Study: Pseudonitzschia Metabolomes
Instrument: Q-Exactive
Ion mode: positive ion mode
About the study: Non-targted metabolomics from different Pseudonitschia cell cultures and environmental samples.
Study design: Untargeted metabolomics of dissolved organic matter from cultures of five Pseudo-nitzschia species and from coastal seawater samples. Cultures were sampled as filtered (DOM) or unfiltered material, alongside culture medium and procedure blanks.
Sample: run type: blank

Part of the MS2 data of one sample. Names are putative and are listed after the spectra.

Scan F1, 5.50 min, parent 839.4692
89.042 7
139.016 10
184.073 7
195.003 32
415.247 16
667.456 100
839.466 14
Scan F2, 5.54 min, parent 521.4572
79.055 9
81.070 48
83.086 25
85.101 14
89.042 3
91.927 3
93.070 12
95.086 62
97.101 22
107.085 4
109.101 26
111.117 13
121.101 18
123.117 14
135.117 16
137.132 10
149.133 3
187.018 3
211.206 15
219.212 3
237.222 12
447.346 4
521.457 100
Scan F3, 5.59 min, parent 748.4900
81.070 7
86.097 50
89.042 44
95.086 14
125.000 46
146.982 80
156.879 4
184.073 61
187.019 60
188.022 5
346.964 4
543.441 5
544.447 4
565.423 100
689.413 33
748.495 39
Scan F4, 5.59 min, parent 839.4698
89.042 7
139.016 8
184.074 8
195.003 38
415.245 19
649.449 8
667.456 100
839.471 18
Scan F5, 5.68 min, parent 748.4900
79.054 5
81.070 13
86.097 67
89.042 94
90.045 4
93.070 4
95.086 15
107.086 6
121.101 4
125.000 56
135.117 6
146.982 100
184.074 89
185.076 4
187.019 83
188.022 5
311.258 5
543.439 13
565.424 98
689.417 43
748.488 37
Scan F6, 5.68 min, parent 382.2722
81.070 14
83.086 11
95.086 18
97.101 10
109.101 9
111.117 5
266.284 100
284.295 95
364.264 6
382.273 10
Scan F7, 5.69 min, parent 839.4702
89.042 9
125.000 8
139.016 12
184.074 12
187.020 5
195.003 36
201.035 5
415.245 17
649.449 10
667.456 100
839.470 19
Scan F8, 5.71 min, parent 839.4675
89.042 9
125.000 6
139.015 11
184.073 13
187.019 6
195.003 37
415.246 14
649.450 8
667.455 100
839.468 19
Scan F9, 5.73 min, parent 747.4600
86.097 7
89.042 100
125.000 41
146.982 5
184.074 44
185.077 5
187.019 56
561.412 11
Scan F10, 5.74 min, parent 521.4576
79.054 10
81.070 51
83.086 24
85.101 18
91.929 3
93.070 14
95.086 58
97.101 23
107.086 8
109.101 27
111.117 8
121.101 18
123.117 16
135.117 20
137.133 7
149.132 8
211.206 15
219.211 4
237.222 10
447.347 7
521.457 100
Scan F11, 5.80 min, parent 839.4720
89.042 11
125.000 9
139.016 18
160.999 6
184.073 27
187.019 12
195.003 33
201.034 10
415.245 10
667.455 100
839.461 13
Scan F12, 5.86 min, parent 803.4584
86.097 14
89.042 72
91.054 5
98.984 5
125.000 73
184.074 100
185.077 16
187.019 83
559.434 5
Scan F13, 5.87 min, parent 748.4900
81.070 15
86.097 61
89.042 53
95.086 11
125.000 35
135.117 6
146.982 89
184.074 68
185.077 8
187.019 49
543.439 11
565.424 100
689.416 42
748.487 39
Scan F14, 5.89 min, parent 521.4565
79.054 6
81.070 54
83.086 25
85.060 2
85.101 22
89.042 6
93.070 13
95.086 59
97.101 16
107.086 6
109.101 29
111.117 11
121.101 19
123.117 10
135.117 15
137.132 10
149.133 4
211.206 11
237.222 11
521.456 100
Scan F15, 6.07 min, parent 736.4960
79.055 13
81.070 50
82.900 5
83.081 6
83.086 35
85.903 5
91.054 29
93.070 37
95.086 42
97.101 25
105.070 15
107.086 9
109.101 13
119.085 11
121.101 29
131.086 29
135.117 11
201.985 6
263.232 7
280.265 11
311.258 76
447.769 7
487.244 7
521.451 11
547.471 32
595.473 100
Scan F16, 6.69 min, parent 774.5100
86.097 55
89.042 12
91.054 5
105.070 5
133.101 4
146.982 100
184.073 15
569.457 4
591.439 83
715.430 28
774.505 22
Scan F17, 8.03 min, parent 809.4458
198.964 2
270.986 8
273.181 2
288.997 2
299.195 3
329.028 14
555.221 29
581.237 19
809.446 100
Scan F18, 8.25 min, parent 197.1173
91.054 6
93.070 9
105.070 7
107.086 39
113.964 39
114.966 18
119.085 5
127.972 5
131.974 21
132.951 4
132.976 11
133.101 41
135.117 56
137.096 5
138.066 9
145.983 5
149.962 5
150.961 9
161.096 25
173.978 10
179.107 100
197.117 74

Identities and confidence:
F1 (839.4692): Likely formula C42H73O13P ([M+Na]+, ion C42H73NaO13P+). Class: Glycerophospholipids.
Candidates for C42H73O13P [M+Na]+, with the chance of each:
CCCCCCC=CCCCCCCCC(=O)OC(COC(=O)CCCC=CCC1C(O)CC(=O)C1C=CC(O)CCCCC)COP(=O)(O)OCC(O)CO: 0.12
CCCCCCC=CCCCCCCCC(=O)OCC(COP(=O)(O)OCC(O)CO)OC(=O)CCCC=CCC1C(O)CC(=O)C1C=CC(O)CCCCC: 0.10
none of these: 0.78
F2 (521.4572): Likely formula C33H62O5 ([M+H-H2O]+, ion C33H61O4+). Class: Glycerolipids. Confidence 0.98.
F3 (748.4900): Likely formula C40H72NO8P ([M+Na]+, ion C40H72NNaO8P+). Class: Glycerophospholipids.
F4 (839.4698): Likely formula C42H73O13P ([M+Na]+, ion C42H73NaO13P+). Class: Glycerophospholipids.
Candidates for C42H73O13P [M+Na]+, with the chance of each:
CCCCCCC=CCCCCCCCC(=O)OC(COC(=O)CCCC=CCC1C(O)CC(=O)C1C=CC(O)CCCCC)COP(=O)(O)OCC(O)CO: 0.12
CCCCCCC=CCCCCCCCC(=O)OCC(COP(=O)(O)OCC(O)CO)OC(=O)CCCC=CCC1C(O)CC(=O)C1C=CC(O)CCCCC: 0.10
none of these: 0.78
F5 (748.4900): Likely formula C40H72NO8P ([M+Na]+, ion C40H72NNaO8P+). Class: Glycerophospholipids.
F6 (382.2722): [M+H]+ of C18H40NO5P. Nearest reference: SPBP 18:0;O2; the fit is partial.
F7 (839.4702): Likely formula C42H73O13P ([M+Na]+, ion C42H73NaO13P+).
Candidates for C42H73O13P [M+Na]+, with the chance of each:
CCCCCCC=CCCCCCCCC(=O)OC(COC(=O)CCCC=CCC1C(O)CC(=O)C1C=CC(O)CCCCC)COP(=O)(O)OCC(O)CO: 0.12
CCCCCCC=CCCCCCCCC(=O)OCC(COP(=O)(O)OCC(O)CO)OC(=O)CCCC=CCC1C(O)CC(=O)C1C=CC(O)CCCCC: 0.10
none of these: 0.78
F8 (839.4675): Likely formula C42H73O13P ([M+Na]+, ion C42H73NaO13P+). Class: Glycerophospholipids. Confidence 0.94.
Candidates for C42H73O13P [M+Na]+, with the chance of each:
CCCCCCC=CCCCCCCCC(=O)OC(COC(=O)CCCC=CCC1C(O)CC(=O)C1C=CC(O)CCCCC)COP(=O)(O)OCC(O)CO: 0.12
CCCCCCC=CCCCCCCCC(=O)OCC(COP(=O)(O)OCC(O)CO)OC(=O)CCCC=CCC1C(O)CC(=O)C1C=CC(O)CCCCC: 0.10
none of these: 0.78
F9 (747.4600): Unknown.
F10 (521.4576): Likely formula C33H62O5 ([M+H-H2O]+, ion C33H61O4+). Class: Glycerolipids. Confidence 0.98.
F11 (839.4720): Likely formula C42H73O13P ([M+Na]+, ion C42H73NaO13P+). Class: Glycerophospholipids. Confidence 0.93.
Candidates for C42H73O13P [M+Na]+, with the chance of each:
CCCCCCC=CCCCCCCCC(=O)OC(COC(=O)CCCC=CCC1C(O)CC(=O)C1C=CC(O)CCCCC)COP(=O)(O)OCC(O)CO: 0.12
CCCCCCC=CCCCCCCCC(=O)OCC(COP(=O)(O)OCC(O)CO)OC(=O)CCCC=CCC1C(O)CC(=O)C1C=CC(O)CCCCC: 0.10
none of these: 0.78
F12 (803.4584): Unassigned.
F13 (748.4900): Likely formula C40H72NO8P ([M+Na]+, ion C40H72NNaO8P+).
F14 (521.4565): Ion formula C33H61O4+; adduct and structure open. Class: Glycerolipids.
F15 (736.4960): Ion formula C41H71NO8P+; adduct and structure open. Class: Glycerophospholipids.
F16 (774.5100): Unassigned.
F17 (809.4458): No annotation.
F18 (197.1173): [M+H]+ of C11H16O3. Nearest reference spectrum Loliolide, CC1(C)CC(O)CC2(C)OC(=O)C=C12; the fit is partial, so an isomer is as likely.
